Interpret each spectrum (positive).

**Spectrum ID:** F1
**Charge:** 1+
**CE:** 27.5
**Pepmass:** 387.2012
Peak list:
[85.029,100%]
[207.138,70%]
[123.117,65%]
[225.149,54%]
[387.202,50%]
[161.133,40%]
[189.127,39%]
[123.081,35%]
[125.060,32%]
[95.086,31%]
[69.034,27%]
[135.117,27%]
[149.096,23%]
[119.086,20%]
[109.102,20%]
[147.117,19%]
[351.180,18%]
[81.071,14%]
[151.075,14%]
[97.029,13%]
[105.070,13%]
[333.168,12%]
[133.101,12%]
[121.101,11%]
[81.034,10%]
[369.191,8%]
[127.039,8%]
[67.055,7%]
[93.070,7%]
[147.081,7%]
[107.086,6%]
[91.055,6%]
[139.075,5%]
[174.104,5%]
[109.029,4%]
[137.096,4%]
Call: Ion C19H31O8+, likely [M+H]+ of C19H30O8; structure open.
Candidates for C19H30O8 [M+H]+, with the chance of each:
16% CC(=O)C=C(O)C1=C(C)CC(OC2OC(CO)C(O)C(O)C2O)CC1(C)C
4% CC(=O)C=CC12OC1(C)CC(OC1OC(CO)C(O)C(O)C1O)CC2(C)C
80% other
Assigned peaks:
m/z 67.055 C5H7+
m/z 69.034 C4H5O+
m/z 81.034 C5H5O+
m/z 81.071 C6H9+
m/z 85.029 C4H5O2+
m/z 91.055 C7H7+
m/z 93.070 C7H9+
m/z 95.086 C7H11+
m/z 97.029 C5H5O2+
m/z 105.070 C8H9+
m/z 107.086 C8H11+
m/z 109.029 C6H5O2+
m/z 109.102 C8H13+
m/z 119.086 C9H11+
m/z 121.101 C9H13+
m/z 123.081 C8H11O+
m/z 123.117 C9H15+
m/z 125.060 C7H9O2+
m/z 127.039 C6H7O3+
m/z 133.101 C10H13+
m/z 135.117 C10H15+
m/z 137.096 C9H13O+
m/z 139.075 C8H11O2+
m/z 147.081 C10H11O+
m/z 147.117 C11H15+
m/z 149.096 C10H13O+
m/z 151.075 C9H11O2+
m/z 161.133 C12H17+
m/z 189.127 C13H17O+ loss of C6H14O7
m/z 207.138 C13H19O2+ loss of C6H12O6
m/z 225.149 C13H21O3+ loss of C6H10O5
m/z 351.180 C19H27O6+ loss of 2 H2O
m/z 387.202 C19H31O8+ precursor

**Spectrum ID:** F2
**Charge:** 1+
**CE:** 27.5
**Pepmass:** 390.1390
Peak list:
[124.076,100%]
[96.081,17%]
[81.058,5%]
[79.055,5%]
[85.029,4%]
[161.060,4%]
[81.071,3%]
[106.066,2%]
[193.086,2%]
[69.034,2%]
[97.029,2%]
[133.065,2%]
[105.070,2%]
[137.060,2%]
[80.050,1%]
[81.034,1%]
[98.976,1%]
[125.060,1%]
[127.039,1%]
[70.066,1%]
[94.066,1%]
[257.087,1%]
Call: Ion formula C16H24NO10+; adduct and structure open.
Assigned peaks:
m/z 79.055 C6H7+
m/z 96.081 C6H10N+
m/z 124.076 C7H10NO+

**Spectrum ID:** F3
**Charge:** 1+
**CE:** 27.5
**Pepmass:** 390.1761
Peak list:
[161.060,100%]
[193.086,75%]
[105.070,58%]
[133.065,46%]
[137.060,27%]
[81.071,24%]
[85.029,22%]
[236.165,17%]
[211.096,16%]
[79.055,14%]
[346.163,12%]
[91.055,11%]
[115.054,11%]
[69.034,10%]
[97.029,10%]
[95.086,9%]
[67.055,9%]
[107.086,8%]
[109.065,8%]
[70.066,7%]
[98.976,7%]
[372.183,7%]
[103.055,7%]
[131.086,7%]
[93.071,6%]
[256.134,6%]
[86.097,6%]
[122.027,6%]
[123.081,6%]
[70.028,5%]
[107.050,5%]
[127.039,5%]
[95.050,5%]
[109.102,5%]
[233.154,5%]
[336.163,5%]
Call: Ion formula C17H28NO9+; adduct and structure open.
Assigned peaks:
m/z 67.055 C5H7+
m/z 69.034 C4H5O+
m/z 79.055 C6H7+
m/z 81.071 C6H9+
m/z 85.029 C4H5O2+
m/z 91.055 C7H7+
m/z 93.071 C7H9+
m/z 95.050 C6H7O+
m/z 95.086 C7H11+
m/z 97.029 C5H5O2+
m/z 103.055 C8H7+
m/z 105.070 C8H9+
m/z 107.050 C7H7O+
m/z 107.086 C8H11+
m/z 109.065 C7H9O+
m/z 109.102 C8H13+
m/z 115.054 C9H7+
m/z 123.081 C8H11O+
m/z 127.039 C6H7O3+
m/z 131.086 C10H11+
m/z 133.065 C9H9O+
m/z 137.060 C8H9O2+
m/z 161.060 C10H9O2+
m/z 193.086 C11H13O3+ loss of C6H15NO6
m/z 211.096 C11H15O4+ loss of C6H13NO5
m/z 233.154 C15H21O2+ loss of C2H7NO7
m/z 236.165 C14H22NO2+ loss of C3H6O7
m/z 256.134 C16H18NO2+ loss of CH10O7
m/z 346.163 C16H26O8+•

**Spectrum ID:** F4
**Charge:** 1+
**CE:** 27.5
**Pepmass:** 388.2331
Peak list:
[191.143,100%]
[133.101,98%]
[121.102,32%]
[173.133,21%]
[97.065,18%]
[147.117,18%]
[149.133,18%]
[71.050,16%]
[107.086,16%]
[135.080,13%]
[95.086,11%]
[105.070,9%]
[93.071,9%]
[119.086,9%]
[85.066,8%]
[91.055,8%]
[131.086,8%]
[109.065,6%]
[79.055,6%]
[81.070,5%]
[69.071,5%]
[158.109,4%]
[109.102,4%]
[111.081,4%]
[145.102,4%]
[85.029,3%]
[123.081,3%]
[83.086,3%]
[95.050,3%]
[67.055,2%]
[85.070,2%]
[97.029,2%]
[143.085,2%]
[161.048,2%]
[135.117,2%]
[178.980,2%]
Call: Ion C19H34NO7+, likely [M+NH4]+ of C19H30O7; structure open.
Candidates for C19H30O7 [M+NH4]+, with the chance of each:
16% CC(=O)C=CC1C(C)=CC(OC2OC(CO)C(O)C(O)C2O)CC1(C)C
84% other
Assigned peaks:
m/z 69.071 C5H9+
m/z 71.050 C4H7O+
m/z 79.055 C6H7+
m/z 81.070 C6H9+
m/z 85.066 C5H9O+
m/z 91.055 C7H7+
m/z 93.071 C7H9+
m/z 95.086 C7H11+
m/z 97.065 C6H9O+
m/z 105.070 C8H9+
m/z 107.086 C8H11+
m/z 109.065 C7H9O+
m/z 119.086 C9H11+
m/z 121.102 C9H13+
m/z 131.086 C10H11+
m/z 133.101 C10H13+
m/z 135.080 C9H11O+
m/z 147.117 C11H15+
m/z 149.133 C11H17+
m/z 173.133 C13H17+
m/z 191.143 C13H19O+ loss of C6H15NO6

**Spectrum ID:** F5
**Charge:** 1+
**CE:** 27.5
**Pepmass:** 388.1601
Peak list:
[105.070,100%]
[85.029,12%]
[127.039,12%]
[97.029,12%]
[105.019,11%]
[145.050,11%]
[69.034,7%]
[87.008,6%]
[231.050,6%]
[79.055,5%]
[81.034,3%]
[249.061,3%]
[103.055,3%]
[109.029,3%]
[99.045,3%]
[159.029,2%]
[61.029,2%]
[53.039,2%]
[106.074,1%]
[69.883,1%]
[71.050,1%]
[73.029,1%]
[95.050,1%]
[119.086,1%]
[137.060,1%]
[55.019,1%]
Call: Ion C17H26NO9+, likely [M+NH4]+ of C17H22O9; structure open.
Candidates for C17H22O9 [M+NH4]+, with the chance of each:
19% CC(OC1OC(COC(=O)CC(=O)O)C(O)C(O)C1O)c1ccccc1 (in silico)
3% O=C(O)CC(=O)OCC1OC(OCCc2ccccc2)C(O)C(O)C1O (in silico)
78% other
Assigned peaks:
m/z 69.034 C4H5O+
m/z 79.055 C6H7+
m/z 85.029 C4H5O2+
m/z 87.008 C3H3O3+
m/z 97.029 C5H5O2+
m/z 105.019 C3H5O4+
m/z 105.070 C8H9+
m/z 127.039 C6H7O3+
m/z 145.050 C6H9O4+
m/z 231.050 C9H11O7+ loss of C8H15NO2

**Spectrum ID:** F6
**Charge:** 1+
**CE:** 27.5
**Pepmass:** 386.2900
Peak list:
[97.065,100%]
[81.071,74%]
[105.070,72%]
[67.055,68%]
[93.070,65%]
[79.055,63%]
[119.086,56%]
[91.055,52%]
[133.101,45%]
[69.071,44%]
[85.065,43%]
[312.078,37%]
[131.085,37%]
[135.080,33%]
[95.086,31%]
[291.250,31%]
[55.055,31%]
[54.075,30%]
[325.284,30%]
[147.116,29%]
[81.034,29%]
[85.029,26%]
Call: Ion formula C21H40NO5+; adduct and structure open.
Candidates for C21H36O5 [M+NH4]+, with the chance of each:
21% Carboprost, CCCCCC(C)(O)C=CC1C(O)CC(O)C1CC=CCCCC(=O)O
79% other
Assigned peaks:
m/z 55.055 C4H7+
m/z 67.055 C5H7+
m/z 69.071 C5H9+
m/z 79.055 C6H7+
m/z 81.034 C5H5O+
m/z 81.071 C6H9+
m/z 85.029 C4H5O2+
m/z 85.065 C5H9O+
m/z 91.055 C7H7+
m/z 93.070 C7H9+
m/z 95.086 C7H11+
m/z 97.065 C6H9O+
m/z 105.070 C8H9+
m/z 119.086 C9H11+
m/z 131.085 C10H11+
m/z 133.101 C10H13+
m/z 135.080 C9H11O+
m/z 147.116 C11H15+

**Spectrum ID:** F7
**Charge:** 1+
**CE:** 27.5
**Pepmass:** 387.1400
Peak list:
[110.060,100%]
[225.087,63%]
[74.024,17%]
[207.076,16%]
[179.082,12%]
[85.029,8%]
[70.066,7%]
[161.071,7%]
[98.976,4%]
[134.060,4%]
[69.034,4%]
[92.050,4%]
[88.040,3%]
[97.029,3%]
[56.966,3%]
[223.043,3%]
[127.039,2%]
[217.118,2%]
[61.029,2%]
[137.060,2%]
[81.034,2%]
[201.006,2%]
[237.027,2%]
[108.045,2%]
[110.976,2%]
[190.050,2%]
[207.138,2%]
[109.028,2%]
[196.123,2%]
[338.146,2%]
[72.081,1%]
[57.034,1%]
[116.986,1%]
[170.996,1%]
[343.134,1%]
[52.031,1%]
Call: Ion C16H23N2O9+, likely [M+H]+ of C16H22N2O9; structure open.
Candidates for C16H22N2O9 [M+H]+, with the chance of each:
15% 3-Hydroxykynurenine glucoside, Nc1c(OC2OC(CO)C(O)C(O)C2O)cccc1C(=O)CC(N)C(=O)O
85% other
Assigned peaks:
m/z 69.034 C4H5O+
m/z 70.066 C4H8N+
m/z 74.024 C2H4NO2+
m/z 85.029 C4H5O2+
m/z 92.050 C6H6N+
m/z 110.060 C6H8NO+
m/z 134.060 C8H8NO+
m/z 161.071 C9H9N2O+
m/z 179.082 C9H11N2O2+
m/z 207.076 C10H11N2O3+ loss of C6H12O6
m/z 225.087 C10H13N2O4+ loss of C6H10O5

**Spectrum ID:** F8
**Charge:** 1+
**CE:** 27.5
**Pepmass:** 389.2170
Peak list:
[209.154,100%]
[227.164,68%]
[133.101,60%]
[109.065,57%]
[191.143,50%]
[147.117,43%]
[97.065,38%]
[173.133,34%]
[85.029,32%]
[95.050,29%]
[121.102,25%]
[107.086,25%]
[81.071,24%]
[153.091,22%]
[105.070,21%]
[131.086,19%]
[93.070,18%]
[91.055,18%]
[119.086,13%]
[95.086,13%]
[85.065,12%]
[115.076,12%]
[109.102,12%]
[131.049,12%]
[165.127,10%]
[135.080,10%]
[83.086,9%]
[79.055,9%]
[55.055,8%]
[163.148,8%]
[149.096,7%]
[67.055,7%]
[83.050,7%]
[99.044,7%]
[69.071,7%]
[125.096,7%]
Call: Ion C19H33O8+, likely [M+H]+ of C19H32O8; structure open.
Assigned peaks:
m/z 55.055 C4H7+
m/z 67.055 C5H7+
m/z 69.071 C5H9+
m/z 79.055 C6H7+
m/z 81.071 C6H9+
m/z 83.050 C5H7O+
m/z 83.086 C6H11+
m/z 85.029 C4H5O2+
m/z 85.065 C5H9O+
m/z 91.055 C7H7+
m/z 93.070 C7H9+
m/z 95.050 C6H7O+
m/z 95.086 C7H11+
m/z 97.065 C6H9O+
m/z 99.044 C5H7O2+
m/z 105.070 C8H9+
m/z 107.086 C8H11+
m/z 109.065 C7H9O+
m/z 109.102 C8H13+
m/z 115.076 C6H11O2+
m/z 119.086 C9H11+
m/z 121.102 C9H13+
m/z 125.096 C8H13O+
m/z 131.049 C9H7O+
m/z 131.086 C10H11+
m/z 133.101 C10H13+
m/z 135.080 C9H11O+
m/z 147.117 C11H15+
m/z 149.096 C10H13O+
m/z 153.091 C9H13O2+
m/z 163.148 C12H19+
m/z 165.127 C11H17O+
m/z 173.133 C13H17+
m/z 191.143 C13H19O+ loss of C6H14O7
m/z 209.154 C13H21O2+ loss of C6H12O6
m/z 227.164 C13H23O3+ loss of C6H10O5

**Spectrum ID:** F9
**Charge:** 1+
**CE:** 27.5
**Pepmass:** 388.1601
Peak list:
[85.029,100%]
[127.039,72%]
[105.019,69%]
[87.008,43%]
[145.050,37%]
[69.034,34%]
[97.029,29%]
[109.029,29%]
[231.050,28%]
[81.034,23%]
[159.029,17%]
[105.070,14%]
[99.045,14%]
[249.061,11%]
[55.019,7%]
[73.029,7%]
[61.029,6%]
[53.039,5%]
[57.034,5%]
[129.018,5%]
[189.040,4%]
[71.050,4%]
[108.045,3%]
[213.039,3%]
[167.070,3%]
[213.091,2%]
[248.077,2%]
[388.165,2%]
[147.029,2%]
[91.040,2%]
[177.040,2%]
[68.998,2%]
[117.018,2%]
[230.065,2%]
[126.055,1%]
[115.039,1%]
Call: Ion C17H26NO9+, likely [M+NH4]+ of C17H22O9; structure open. Likely class: Organooxygen compounds.
Candidates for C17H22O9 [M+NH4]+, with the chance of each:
15% O=C(O)CC(=O)OCC1OC(OCCc2ccccc2)C(O)C(O)C1O (in silico)
85% other
Assigned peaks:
m/z 53.039 C4H5+
m/z 55.019 C3H3O+
m/z 57.034 C3H5O+
m/z 61.029 C2H5O2+
m/z 69.034 C4H5O+
m/z 73.029 C3H5O2+
m/z 81.034 C5H5O+
m/z 85.029 C4H5O2+
m/z 87.008 C3H3O3+
m/z 97.029 C5H5O2+
m/z 99.045 C5H7O2+
m/z 105.019 C3H5O4+
m/z 105.070 C8H9+
m/z 109.029 C6H5O2+
m/z 127.039 C6H7O3+
m/z 129.018 C5H5O4+
m/z 145.050 C6H9O4+
m/z 159.029 C6H7O5+
m/z 231.050 C9H11O7+ loss of C8H15NO2
m/z 249.061 C9H13O8+ loss of C8H13NO
m/z 388.165 C17H26NO9+ precursor

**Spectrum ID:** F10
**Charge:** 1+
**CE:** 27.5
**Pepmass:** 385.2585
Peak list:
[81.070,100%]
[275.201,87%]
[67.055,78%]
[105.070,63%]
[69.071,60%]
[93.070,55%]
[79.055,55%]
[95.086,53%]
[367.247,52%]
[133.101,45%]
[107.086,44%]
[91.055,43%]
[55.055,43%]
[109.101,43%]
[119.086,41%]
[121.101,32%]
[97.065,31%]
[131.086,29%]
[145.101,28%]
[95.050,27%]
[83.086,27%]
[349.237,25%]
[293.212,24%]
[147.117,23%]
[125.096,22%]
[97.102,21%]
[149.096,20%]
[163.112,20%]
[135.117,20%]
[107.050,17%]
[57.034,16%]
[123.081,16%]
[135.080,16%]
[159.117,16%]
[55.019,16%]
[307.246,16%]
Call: Ion formula C21H37O6+; adduct and structure open.
Assigned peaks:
m/z 55.019 C3H3O+
m/z 55.055 C4H7+
m/z 57.034 C3H5O+
m/z 67.055 C5H7+
m/z 69.071 C5H9+
m/z 79.055 C6H7+
m/z 81.070 C6H9+
m/z 83.086 C6H11+
m/z 91.055 C7H7+
m/z 93.070 C7H9+
m/z 95.050 C6H7O+
m/z 95.086 C7H11+
m/z 97.065 C6H9O+
m/z 97.102 C7H13+
m/z 105.070 C8H9+
m/z 107.050 C7H7O+
m/z 107.086 C8H11+
m/z 109.101 C8H13+
m/z 119.086 C9H11+
m/z 121.101 C9H13+
m/z 123.081 C8H11O+
m/z 125.096 C8H13O+
m/z 131.086 C10H11+
m/z 133.101 C10H13+
m/z 135.080 C9H11O+
m/z 135.117 C10H15+
m/z 145.101 C11H13+
m/z 147.117 C11H15+
m/z 149.096 C10H13O+
m/z 159.117 C12H15+
m/z 163.112 C11H15O+
m/z 275.201 C18H27O2+ loss of C3H10O4
m/z 293.212 C18H29O3+ loss of C3H8O3
m/z 349.237 C21H33O4+ loss of 2 H2O

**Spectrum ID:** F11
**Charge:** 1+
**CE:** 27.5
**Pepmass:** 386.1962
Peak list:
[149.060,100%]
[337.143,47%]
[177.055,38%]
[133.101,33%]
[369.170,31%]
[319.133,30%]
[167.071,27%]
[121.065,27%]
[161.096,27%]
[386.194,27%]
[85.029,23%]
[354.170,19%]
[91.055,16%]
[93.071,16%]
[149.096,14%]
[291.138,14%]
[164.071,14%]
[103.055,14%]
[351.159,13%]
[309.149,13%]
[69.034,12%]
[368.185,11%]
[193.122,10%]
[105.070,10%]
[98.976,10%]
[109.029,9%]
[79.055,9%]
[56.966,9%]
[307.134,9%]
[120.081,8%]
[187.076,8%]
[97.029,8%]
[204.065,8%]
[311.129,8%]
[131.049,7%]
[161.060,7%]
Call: Ion formula C22H28NO5+; adduct and structure open.
Assigned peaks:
m/z 69.034 C4H5O+
m/z 79.055 C6H7+
m/z 85.029 C4H5O2+
m/z 91.055 C7H7+
m/z 93.071 C7H9+
m/z 97.029 C5H5O2+
m/z 103.055 C8H7+
m/z 105.070 C8H9+
m/z 109.029 C6H5O2+
m/z 120.081 C8H10N+
m/z 121.065 C8H9O+
m/z 131.049 C9H7O+
m/z 133.101 C10H13+
m/z 149.060 C9H9O2+
m/z 149.096 C10H13O+
m/z 161.060 C10H9O2+
m/z 161.096 C11H13O+
m/z 164.071 C9H10NO2+
m/z 167.071 C9H11O3+
m/z 177.055 C10H9O3+
m/z 187.076 C12H11O2+ loss of C10H17NO3
m/z 193.122 C12H17O2+ loss of C10H11NO3
m/z 204.065 C11H10NO3+ loss of C11H18O2
m/z 307.134 C20H19O3+ loss of C2H9NO2
m/z 309.149 C20H21O3+ loss of C2H7NO2
m/z 311.129 C19H19O4+ loss of C3H9NO
m/z 319.133 C21H19O3+ loss of CH9NO2
m/z 351.159 C22H23O4+ loss of H2O + NH3
m/z 369.170 C22H25O5+ loss of NH3
m/z 386.194 C22H28NO5+ precursor

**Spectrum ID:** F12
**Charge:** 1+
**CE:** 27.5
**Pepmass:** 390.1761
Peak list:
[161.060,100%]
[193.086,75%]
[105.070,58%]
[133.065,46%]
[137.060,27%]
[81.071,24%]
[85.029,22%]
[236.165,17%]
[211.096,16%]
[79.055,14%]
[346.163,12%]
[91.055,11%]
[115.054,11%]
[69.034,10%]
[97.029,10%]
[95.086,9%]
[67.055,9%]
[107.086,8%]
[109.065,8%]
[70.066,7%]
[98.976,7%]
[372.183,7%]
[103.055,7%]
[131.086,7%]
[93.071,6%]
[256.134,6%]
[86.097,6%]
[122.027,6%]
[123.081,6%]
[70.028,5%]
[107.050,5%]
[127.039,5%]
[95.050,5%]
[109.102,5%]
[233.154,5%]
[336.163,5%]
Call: Ion formula C17H28NO9+; adduct and structure open.
Assigned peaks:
m/z 67.055 C5H7+
m/z 69.034 C4H5O+
m/z 79.055 C6H7+
m/z 81.071 C6H9+
m/z 85.029 C4H5O2+
m/z 91.055 C7H7+
m/z 93.071 C7H9+
m/z 95.050 C6H7O+
m/z 95.086 C7H11+
m/z 97.029 C5H5O2+
m/z 103.055 C8H7+
m/z 105.070 C8H9+
m/z 107.050 C7H7O+
m/z 107.086 C8H11+
m/z 109.065 C7H9O+
m/z 109.102 C8H13+
m/z 115.054 C9H7+
m/z 123.081 C8H11O+
m/z 127.039 C6H7O3+
m/z 131.086 C10H11+
m/z 133.065 C9H9O+
m/z 137.060 C8H9O2+
m/z 161.060 C10H9O2+
m/z 193.086 C11H13O3+ loss of C6H15NO6
m/z 211.096 C11H15O4+ loss of C6H13NO5
m/z 233.154 C15H21O2+ loss of C2H7NO7
m/z 236.165 C14H22NO2+ loss of C3H6O7
m/z 256.134 C16H18NO2+ loss of CH10O7
m/z 346.163 C16H26O8+•

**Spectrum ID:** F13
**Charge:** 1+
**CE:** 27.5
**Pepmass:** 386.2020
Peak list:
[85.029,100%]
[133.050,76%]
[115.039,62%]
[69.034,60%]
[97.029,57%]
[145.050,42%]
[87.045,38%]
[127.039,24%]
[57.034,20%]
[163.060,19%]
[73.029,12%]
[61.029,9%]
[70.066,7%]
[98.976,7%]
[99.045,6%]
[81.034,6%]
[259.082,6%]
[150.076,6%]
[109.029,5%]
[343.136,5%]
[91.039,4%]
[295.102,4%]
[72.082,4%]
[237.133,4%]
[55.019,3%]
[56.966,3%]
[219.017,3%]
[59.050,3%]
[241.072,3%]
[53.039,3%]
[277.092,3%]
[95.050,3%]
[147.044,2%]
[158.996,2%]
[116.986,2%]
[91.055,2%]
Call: Ion C15H32NO10+, likely [M+NH4]+ of C15H28O10; structure open.
Assigned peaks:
m/z 57.034 C3H5O+
m/z 61.029 C2H5O2+
m/z 69.034 C4H5O+
m/z 73.029 C3H5O2+
m/z 81.034 C5H5O+
m/z 85.029 C4H5O2+
m/z 87.045 C4H7O2+
m/z 91.039 C3H7O3+
m/z 97.029 C5H5O2+
m/z 99.045 C5H7O2+
m/z 109.029 C6H5O2+
m/z 115.039 C5H7O3+
m/z 127.039 C6H7O3+
m/z 133.050 C5H9O4+
m/z 145.050 C6H9O4+
m/z 150.076 C5H12NO4+
m/z 163.060 C6H11O5+

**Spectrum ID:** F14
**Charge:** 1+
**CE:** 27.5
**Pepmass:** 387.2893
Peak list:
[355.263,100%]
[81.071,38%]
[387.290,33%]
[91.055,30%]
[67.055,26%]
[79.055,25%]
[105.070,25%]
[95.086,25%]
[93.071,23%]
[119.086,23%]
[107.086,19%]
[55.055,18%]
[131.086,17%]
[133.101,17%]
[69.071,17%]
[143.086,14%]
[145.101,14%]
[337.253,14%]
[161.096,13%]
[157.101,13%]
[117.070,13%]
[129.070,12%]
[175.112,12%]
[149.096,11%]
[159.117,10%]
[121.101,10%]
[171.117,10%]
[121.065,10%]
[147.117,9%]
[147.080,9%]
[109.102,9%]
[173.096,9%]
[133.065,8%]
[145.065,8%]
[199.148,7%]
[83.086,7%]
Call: Ion formula C25H39O3+; adduct and structure open.
Assigned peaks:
m/z 55.055 C4H7+
m/z 67.055 C5H7+
m/z 69.071 C5H9+
m/z 79.055 C6H7+
m/z 81.071 C6H9+
m/z 83.086 C6H11+
m/z 91.055 C7H7+
m/z 93.071 C7H9+
m/z 95.086 C7H11+
m/z 105.070 C8H9+
m/z 107.086 C8H11+
m/z 109.102 C8H13+
m/z 117.070 C9H9+
m/z 119.086 C9H11+
m/z 121.065 C8H9O+
m/z 121.101 C9H13+
m/z 129.070 C10H9+
m/z 131.086 C10H11+
m/z 133.065 C9H9O+
m/z 133.101 C10H13+
m/z 143.086 C11H11+
m/z 145.065 C10H9O+
m/z 145.101 C11H13+
m/z 147.080 C10H11O+
m/z 147.117 C11H15+
m/z 149.096 C10H13O+
m/z 157.101 C12H13+
m/z 159.117 C12H15+
m/z 161.096 C11H13O+
m/z 171.117 C13H15+
m/z 173.096 C12H13O+
m/z 175.112 C12H15O+
m/z 199.148 C15H19+ loss of C10H20O3
m/z 337.253 C24H33O+ loss of CH6O2
m/z 355.263 C24H35O2+ loss of CH4O
m/z 387.290 C25H39O3+ precursor

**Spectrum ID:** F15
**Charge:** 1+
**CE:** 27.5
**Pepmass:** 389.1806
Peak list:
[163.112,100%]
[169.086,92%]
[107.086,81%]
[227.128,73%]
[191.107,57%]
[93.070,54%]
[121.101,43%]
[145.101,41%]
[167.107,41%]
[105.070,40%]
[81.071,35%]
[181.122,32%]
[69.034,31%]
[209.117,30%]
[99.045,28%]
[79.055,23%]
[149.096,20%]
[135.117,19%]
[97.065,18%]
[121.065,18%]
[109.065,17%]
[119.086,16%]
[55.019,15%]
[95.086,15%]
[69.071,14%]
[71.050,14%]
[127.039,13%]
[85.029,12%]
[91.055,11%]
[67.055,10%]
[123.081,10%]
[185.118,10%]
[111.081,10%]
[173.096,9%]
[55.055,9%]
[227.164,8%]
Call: Ion C18H29O9+, likely [M+H]+ of C18H28O9; structure open.
Assigned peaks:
m/z 55.019 C3H3O+
m/z 55.055 C4H7+
m/z 67.055 C5H7+
m/z 69.034 C4H5O+
m/z 69.071 C5H9+
m/z 71.050 C4H7O+
m/z 79.055 C6H7+
m/z 81.071 C6H9+
m/z 85.029 C4H5O2+
m/z 91.055 C7H7+
m/z 93.070 C7H9+
m/z 95.086 C7H11+
m/z 97.065 C6H9O+
m/z 99.045 C5H7O2+
m/z 105.070 C8H9+
m/z 107.086 C8H11+
m/z 109.065 C7H9O+
m/z 111.081 C7H11O+
m/z 119.086 C9H11+
m/z 121.065 C8H9O+
m/z 121.101 C9H13+
m/z 123.081 C8H11O+
m/z 127.039 C6H7O3+
m/z 135.117 C10H15+
m/z 145.101 C11H13+
m/z 149.096 C10H13O+
m/z 163.112 C11H15O+
m/z 167.107 C10H15O2+
m/z 169.086 C9H13O3+
m/z 173.096 C12H13O+
m/z 181.122 C11H17O2+
m/z 185.118 C10H17O3+
m/z 191.107 C12H15O2+ loss of C6H14O7
m/z 209.117 C12H17O3+ loss of C6H12O6
m/z 227.128 C12H19O4+ loss of C6H10O5
m/z 227.164 C13H23O3+ loss of C5H6O6

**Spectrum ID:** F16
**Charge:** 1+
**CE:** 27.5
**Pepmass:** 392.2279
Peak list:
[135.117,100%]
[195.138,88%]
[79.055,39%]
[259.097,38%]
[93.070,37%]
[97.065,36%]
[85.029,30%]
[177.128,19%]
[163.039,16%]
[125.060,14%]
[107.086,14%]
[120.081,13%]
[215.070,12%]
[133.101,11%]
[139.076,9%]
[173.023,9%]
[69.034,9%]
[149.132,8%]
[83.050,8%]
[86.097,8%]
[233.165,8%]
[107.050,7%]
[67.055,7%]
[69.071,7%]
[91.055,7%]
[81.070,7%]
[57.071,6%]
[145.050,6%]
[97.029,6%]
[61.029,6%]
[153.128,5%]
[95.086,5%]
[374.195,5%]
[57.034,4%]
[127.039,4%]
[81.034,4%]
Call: Ion formula C18H34NO8+; adduct and structure open. Likely class: Fatty Acyls.
Assigned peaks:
m/z 57.034 C3H5O+
m/z 57.071 C4H9+
m/z 61.029 C2H5O2+
m/z 67.055 C5H7+
m/z 69.034 C4H5O+
m/z 69.071 C5H9+
m/z 79.055 C6H7+
m/z 81.070 C6H9+
m/z 83.050 C5H7O+
m/z 85.029 C4H5O2+
m/z 91.055 C7H7+
m/z 93.070 C7H9+
m/z 95.086 C7H11+
m/z 97.029 C5H5O2+
m/z 97.065 C6H9O+
m/z 107.050 C7H7O+
m/z 107.086 C8H11+
m/z 125.060 C7H9O2+
m/z 127.039 C6H7O3+
m/z 133.101 C10H13+
m/z 135.117 C10H15+
m/z 139.076 C8H11O2+
m/z 145.050 C6H9O4+
m/z 149.132 C11H17+
m/z 153.128 C10H17O+
m/z 163.039 C9H7O3+
m/z 177.128 C12H17O+
m/z 195.138 C12H19O2+ loss of C6H15NO6

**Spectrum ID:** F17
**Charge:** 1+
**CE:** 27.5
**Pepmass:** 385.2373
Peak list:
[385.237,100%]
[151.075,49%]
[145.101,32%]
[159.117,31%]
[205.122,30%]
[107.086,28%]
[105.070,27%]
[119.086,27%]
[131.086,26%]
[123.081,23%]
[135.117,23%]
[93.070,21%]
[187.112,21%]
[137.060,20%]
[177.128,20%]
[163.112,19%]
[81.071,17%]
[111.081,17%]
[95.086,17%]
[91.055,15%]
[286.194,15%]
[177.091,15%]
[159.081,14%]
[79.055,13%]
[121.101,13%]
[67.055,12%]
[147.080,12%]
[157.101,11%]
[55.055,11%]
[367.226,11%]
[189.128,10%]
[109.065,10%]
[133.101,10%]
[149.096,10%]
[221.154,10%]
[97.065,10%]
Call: Ion formula C24H33O4+; adduct and structure open.
Assigned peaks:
m/z 55.055 C4H7+
m/z 67.055 C5H7+
m/z 79.055 C6H7+
m/z 81.071 C6H9+
m/z 91.055 C7H7+
m/z 93.070 C7H9+
m/z 95.086 C7H11+
m/z 97.065 C6H9O+
m/z 105.070 C8H9+
m/z 107.086 C8H11+
m/z 109.065 C7H9O+
m/z 111.081 C7H11O+
m/z 119.086 C9H11+
m/z 121.101 C9H13+
m/z 123.081 C8H11O+
m/z 131.086 C10H11+
m/z 133.101 C10H13+
m/z 135.117 C10H15+
m/z 137.060 C8H9O2+
m/z 145.101 C11H13+
m/z 147.080 C10H11O+
m/z 149.096 C10H13O+
m/z 151.075 C9H11O2+
m/z 157.101 C12H13+
m/z 159.081 C11H11O+
m/z 159.117 C12H15+
m/z 163.112 C11H15O+
m/z 177.091 C11H13O2+
m/z 177.128 C12H17O+
m/z 187.112 C13H15O+ loss of C11H18O3
m/z 189.128 C13H17O+ loss of C11H16O3
m/z 205.122 C13H17O2+ loss of C11H16O2
m/z 221.154 C14H21O2+ loss of C10H12O2
m/z 286.194 C19H26O2+•
m/z 385.237 C24H33O4+ precursor

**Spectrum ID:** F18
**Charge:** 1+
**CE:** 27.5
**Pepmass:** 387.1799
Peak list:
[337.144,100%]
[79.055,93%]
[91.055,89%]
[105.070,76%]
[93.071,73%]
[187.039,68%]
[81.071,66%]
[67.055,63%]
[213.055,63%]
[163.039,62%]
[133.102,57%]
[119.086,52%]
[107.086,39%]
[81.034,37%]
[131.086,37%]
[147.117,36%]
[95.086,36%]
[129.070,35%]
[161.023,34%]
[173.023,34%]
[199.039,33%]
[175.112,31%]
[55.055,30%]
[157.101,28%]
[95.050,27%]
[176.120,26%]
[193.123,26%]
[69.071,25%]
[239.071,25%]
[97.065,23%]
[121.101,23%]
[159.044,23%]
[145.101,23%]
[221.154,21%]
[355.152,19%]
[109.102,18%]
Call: Ion formula C22H27O6+; adduct and structure open.
Assigned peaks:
m/z 55.055 C4H7+
m/z 67.055 C5H7+
m/z 69.071 C5H9+
m/z 79.055 C6H7+
m/z 81.034 C5H5O+
m/z 81.071 C6H9+
m/z 91.055 C7H7+
m/z 93.071 C7H9+
m/z 95.050 C6H7O+
m/z 95.086 C7H11+
m/z 97.065 C6H9O+
m/z 105.070 C8H9+
m/z 107.086 C8H11+
m/z 109.102 C8H13+
m/z 119.086 C9H11+
m/z 121.101 C9H13+
m/z 129.070 C10H9+
m/z 131.086 C10H11+
m/z 133.102 C10H13+
m/z 145.101 C11H13+
m/z 147.117 C11H15+
m/z 157.101 C12H13+
m/z 159.044 C10H7O2+
m/z 161.023 C9H5O3+
m/z 163.039 C9H7O3+
m/z 175.112 C12H15O+
m/z 176.120 C12H16O+•
m/z 187.039 C11H7O3+
m/z 193.123 C12H17O2+ loss of C10H10O4
m/z 199.039 C12H7O3+ loss of C10H20O3
m/z 213.055 C13H9O3+ loss of C9H18O3
m/z 221.154 C14H21O2+ loss of C8H6O4
m/z 239.071 C15H11O3+ loss of C7H16O3
m/z 337.144 C21H21O4+ loss of CH6O2

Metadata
Organism listed for the study: Boehmeria nivea
MS platform: Q Exactive
Data set: Reference metabolome of Boehmeria nivea, several tissues, redundant spectra removed
